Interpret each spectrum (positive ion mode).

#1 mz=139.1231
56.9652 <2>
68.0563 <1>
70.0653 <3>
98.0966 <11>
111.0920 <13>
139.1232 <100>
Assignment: The ion is C8H15N2+. RT = 0.5 min.
Peaks: 70.0653: C4H8N+ loss of C4H7N | 98.0966: C6H12N+ loss of C2H3N | 111.0920: C6H11N2+ loss of C2H4 | 139.1232: precursor

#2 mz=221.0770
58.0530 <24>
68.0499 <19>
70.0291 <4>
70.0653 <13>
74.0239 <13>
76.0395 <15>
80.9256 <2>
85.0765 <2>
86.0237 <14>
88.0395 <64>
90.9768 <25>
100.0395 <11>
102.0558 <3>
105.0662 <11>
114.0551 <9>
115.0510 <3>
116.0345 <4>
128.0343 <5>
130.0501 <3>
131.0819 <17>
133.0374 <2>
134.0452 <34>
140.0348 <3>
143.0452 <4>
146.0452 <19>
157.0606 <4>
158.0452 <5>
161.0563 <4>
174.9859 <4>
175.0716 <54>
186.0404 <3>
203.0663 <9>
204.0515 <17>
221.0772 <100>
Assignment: C7H13N2O6+; most likely C7H12N2O6 as [M+H]+. No structure assigned. Likely class: Carboxylic acids and derivatives. RT = 1.3 min.
Peaks: 68.0499: C4H6N+ loss of C3H7NO6 | 70.0291: C3H4NO+ loss of C4H9NO5 | 70.0653: C4H8N+ loss of C3H5NO6 | 74.0239: C2H4NO2+ loss of C5H9NO4 | 76.0395: C2H6NO2+ loss of C5H7NO4 | 86.0237: C3H4NO2+ loss of C4H9NO4 | 88.0395: C3H6NO2+ loss of C4H7NO4 | 100.0395: C4H6NO2+ loss of C3H7NO4 | 102.0558: C4H8NO2+ loss of C3H5NO4 | 105.0662: C3H9N2O2+ loss of C4H4O4 | 114.0551: C5H8NO2+ loss of C2H5NO4 | 115.0510: C4H7N2O2+ loss of C3H6O4 | 116.0345: C4H6NO3+ loss of C3H7NO3 | 128.0343: C5H6NO3+ loss of C2H7NO3 | 130.0501: C5H8NO3+ loss of C2H5NO3 | 131.0819: C5H11N2O2+ loss of C2H2O4 | 134.0452: C4H8NO4+ loss of C3H5NO2 | 140.0348: C6H6NO3+ loss of CH7NO3 | 143.0452: C5H7N2O3+ loss of C2H6O3 | 146.0452: C5H8NO4+ loss of C2H5NO2 | 157.0606: C6H9N2O3+ loss of CH2O2 + H2O | 158.0452: C6H8NO4+ loss of CH5NO2 | 161.0563: C5H9N2O4+ loss of C2H4O2 | 175.0716: C6H11N2O4+ loss of CH2O2 | 186.0404: C7H8NO5+ loss of H2O + NH3 | 203.0663: C7H11N2O5+ loss of H2O | 204.0515: C7H10NO6+ loss of NH3 | 221.0772: precursor
Structure candidates for C7H12N2O6 [M+H]+, most likely first: 2-[(2-amino-2-carboxyethyl)amino]butanedioic acid, NC(CNC(CC(=O)O)C(=O)O)C(=O)O: 0.49 | none of these: 0.51

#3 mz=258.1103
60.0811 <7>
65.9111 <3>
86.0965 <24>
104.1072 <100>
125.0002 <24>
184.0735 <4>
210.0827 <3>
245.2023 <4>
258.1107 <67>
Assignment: Level 2: Glycero-3-phosphocholine | C8H21NO6P | [M]+ | C(COP(=O)(O)OCC(O)CO)[N+](C)(C)C Regioisomers cannot be ruled out by MS2. Compound class: Lipids and lipid-like molecules > Glycerophospholipids. RT = 1.3 min.
Peaks: 60.0811: C3H10N+ loss of C5H11O6P | 86.0965: C5H12N+ loss of C3H9O6P | 104.1072: C5H14NO+ loss of C3H7O5P | 125.0002: C2H6O4P+ loss of C6H15NO2 | 184.0735: C5H15NO4P+ loss of C3H6O2 | 258.1107: precursor

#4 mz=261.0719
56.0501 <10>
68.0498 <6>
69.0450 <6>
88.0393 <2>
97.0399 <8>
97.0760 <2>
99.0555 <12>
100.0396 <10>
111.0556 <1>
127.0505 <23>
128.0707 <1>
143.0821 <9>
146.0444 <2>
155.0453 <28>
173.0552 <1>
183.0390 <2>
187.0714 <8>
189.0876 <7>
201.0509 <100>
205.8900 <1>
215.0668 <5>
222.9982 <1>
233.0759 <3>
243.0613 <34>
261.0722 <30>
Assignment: C9H13N2O7+; most likely C9H12N2O7 as [M+H]+. No structure assigned. Likely class: Carboxylic acids and derivatives. RT = 1.4 min.
Peaks: 56.0501: C3H6N+ | 68.0498: C4H6N+ loss of C5H7NO7 | 69.0450: C3H5N2+ loss of C6H8O7 | 97.0399: C4H5N2O+ loss of C5H8O6 | 99.0555: C4H7N2O+ loss of C5H6O6 | 100.0396: C4H6NO2+ loss of C5H7NO5 | 127.0505: C5H7N2O2+ loss of C4H6O5 | 143.0821: C6H11N2O2+ loss of C3H2O5 | 155.0453: C6H7N2O3+ loss of C3H6O4 | 187.0714: C7H11N2O4+ loss of C2H2O3 | 189.0876: C7H13N2O4+ loss of C2O3 | 201.0509: C7H9N2O5+ loss of C2H4O2 | 215.0668: C8H11N2O5+ loss of CH2O2 | 243.0613: C9H11N2O6+ loss of H2O | 261.0722: precursor
Structure candidates for C9H12N2O7 [M+H]+, most likely first: Anhydroaspergillomarasmine B, O=C(O)CC(C(=O)O)N1CC(C(=O)O)NCC1=O: 0.15 | none of these: 0.85

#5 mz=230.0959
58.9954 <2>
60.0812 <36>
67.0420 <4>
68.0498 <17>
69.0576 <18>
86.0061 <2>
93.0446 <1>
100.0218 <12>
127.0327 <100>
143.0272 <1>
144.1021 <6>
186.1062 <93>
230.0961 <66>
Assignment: [M+H]+, C9H15N3O2S, C[N+](C)(C)C(Cc1c[nH]c(=S)[nH]1)C(=O)[O-], Ergothioneine [level 2] Stereochemistry is not determined. RT = 1.5 min.
Peaks: 60.0812: C3H10N+ protonated trimethylamine | 68.0498: C4H6N+ loss of C5H10N2O2S | 86.0061: C3H4NS+ loss of C6H12N2O2 | 100.0218: C4H6NS+ loss of C5H10N2O2 | 127.0327: C5H7N2S+ loss of C4H9NO2 | 143.0272: C5H7N2OS+ loss of C4H9NO | 186.1062: C8H16N3S+ loss of CO2 | 230.0961: precursor

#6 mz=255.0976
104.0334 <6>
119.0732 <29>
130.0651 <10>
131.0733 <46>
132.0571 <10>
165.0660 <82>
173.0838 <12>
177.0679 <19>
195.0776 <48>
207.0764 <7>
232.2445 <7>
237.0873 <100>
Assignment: The ion is C11H15N2O5+. Likely class: Benzene and substituted derivatives. RT = 7.3 min.
Peaks: 119.0732: C8H9N+• | 130.0651: C9H8N+ loss of C2H7NO5 | 131.0733: C9H9N+• | 132.0571: C9H8O+• | 165.0660: C8H9N2O2+ loss of C3H6O3 | 195.0776: C9H11N2O3+ loss of C2H4O2 | 207.0764: C10H11N2O3+ loss of CH4O2 | 237.0873: C11H13N2O4+ loss of H2O

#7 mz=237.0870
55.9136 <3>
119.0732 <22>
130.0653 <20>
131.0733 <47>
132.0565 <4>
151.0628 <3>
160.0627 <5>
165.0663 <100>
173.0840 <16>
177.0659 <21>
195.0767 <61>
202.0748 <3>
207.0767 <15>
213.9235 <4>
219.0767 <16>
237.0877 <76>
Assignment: The ion is C11H13N2O4+. Likely class: Benzene and substituted derivatives. May be an in-source fragment of scan 6. RT = 7.3 min.
Peaks: 119.0732: C8H9N+• | 130.0653: C9H8N+ loss of C2H5NO4 | 131.0733: C9H9N+• | 165.0663: C8H9N2O2+ loss of C3H4O2 | 177.0659: C9H9N2O2+ loss of C2H4O2 | 195.0767: C9H11N2O3+ loss of C2H2O | 207.0767: C10H11N2O3+ loss of CH2O | 219.0767: C11H11N2O3+ loss of H2O | 237.0877: precursor

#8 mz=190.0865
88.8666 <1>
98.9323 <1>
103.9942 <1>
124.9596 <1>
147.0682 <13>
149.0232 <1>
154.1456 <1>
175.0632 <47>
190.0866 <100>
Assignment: C11H12NO2+; most likely C11H11NO2 as [M+H]+. No structure assigned. RT = 8.4 min.
Peaks: 147.0682: C9H9NO+• | 175.0632: C10H9NO2+• | 190.0866: precursor

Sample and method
Species: Camellia sinensis
Mass spectrometer: Thermo Q-Exactive Focus
Sample metadata: material: dark tea leaves
Data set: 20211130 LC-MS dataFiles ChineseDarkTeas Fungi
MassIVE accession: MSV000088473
